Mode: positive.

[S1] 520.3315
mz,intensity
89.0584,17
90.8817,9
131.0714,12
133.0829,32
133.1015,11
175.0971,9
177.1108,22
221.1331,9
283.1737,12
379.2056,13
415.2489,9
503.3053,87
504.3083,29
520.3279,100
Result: Best structure, with high confidence: undecaethylene glycol, OCCOCCOCCOCCOCCOCCOCCOCCOCCOCCOCCO (C22H46O12, [M+NH4]+). (p = 0.95). tR 2.6 min.
Peak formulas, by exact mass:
  m/z 520.3279 C22H50NO12+ (precursor)
  m/z 503.3053 C22H47O12+ loss of NH3
  m/z 283.1737 C12H27O7+ (piece *OCCOCCOCCOCCOCCOCCO)
  m/z 221.1331 C17H17+
  m/z 177.1108 C8H17O4+ (piece *CCOCCOCCOCCO)
  m/z 175.0971 C8H15O4+
  m/z 133.1015 C10H13+
  m/z 89.0584 C4H9O2+ (piece *CCOCCO)
Possible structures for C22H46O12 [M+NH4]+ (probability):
  undecaethylene glycol, OCCOCCOCCOCCOCCOCCOCCOCCOCCOCCOCCO (0.95)
  other (0.05)

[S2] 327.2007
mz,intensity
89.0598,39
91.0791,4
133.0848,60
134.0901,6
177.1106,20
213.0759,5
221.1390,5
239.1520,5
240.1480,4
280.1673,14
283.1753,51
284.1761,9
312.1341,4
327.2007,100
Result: [M+H]+ of C14H30O8: heptaethylene glycol, OCCOCCOCCOCCOCCOCCOCCO, or an isomer much like it. Likely class: Organooxygen compounds. (p = 0.91). tR 2.3 min.
Peak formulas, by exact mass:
  m/z 327.2007 C14H31O8+ (precursor)
  m/z 283.1753 C12H27O7+ loss of C2H4O
  m/z 221.1390 C10H21O5+
  m/z 177.1106 C8H17O4+
  m/z 133.0848 C6H13O3+
  m/z 89.0598 C4H9O2+
Possible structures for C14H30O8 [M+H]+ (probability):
  heptaethylene glycol, OCCOCCOCCOCCOCCOCCOCCO (0.44)
  other (0.56)

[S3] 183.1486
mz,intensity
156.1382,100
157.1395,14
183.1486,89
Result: Composition C10H19N2O+; not identified further. (p = 0.97). tR 3.4 min.
Peak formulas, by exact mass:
  m/z 183.1486 C10H19N2O+ (precursor)
  m/z 156.1382 C9H18NO+ loss of HCN

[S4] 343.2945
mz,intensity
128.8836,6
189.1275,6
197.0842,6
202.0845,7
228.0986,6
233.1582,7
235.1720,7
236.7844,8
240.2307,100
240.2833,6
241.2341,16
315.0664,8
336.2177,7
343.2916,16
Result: Composition C19H39N2O3+; not identified further. Likely class: Carboxylic acids and derivatives. (p = 0.96). tR 4.9 min.
Peak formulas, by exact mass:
  m/z 343.2916 C19H39N2O3+ (precursor)
  m/z 240.2307 C15H30NO+

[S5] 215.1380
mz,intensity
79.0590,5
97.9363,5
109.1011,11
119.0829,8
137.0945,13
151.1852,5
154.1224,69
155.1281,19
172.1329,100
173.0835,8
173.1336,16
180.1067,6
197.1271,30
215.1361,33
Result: Likely formula C10H18N2O3 ([M+H]+, ion C10H19N2O3+). (p = 0.95). tR 2.7 min.
Peak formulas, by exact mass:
  m/z 215.1361 C10H19N2O3+ (precursor)
  m/z 197.1271 C10H17N2O2+ loss of H2O
  m/z 172.1329 C9H18NO2+ loss of HNCO
  m/z 154.1224 C9H16NO+ loss of CH3NO2
  m/z 137.0945 C9H13O+ loss of CH6N2O2
  m/z 109.1011 C8H13+
Possible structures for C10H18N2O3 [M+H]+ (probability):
  Dethiobiotin, CC1NC(=O)NC1CCCCCC(=O)O (0.37)
  2-[1-[(carbamoylamino)methyl]cyclohexyl]acetic acid, NC(=O)NCC1(CC(=O)O)CCCCC1 (0.16)
  other (0.47)

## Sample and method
Sample origin: Homo sapiens
Mass spectrometer: maXis
Sample: material: skin swab, thumb; extract: ethanol-water (1:1); method: C18 reverse phase, ESI positive, maXis Impact HD; clinical group: healthy
Data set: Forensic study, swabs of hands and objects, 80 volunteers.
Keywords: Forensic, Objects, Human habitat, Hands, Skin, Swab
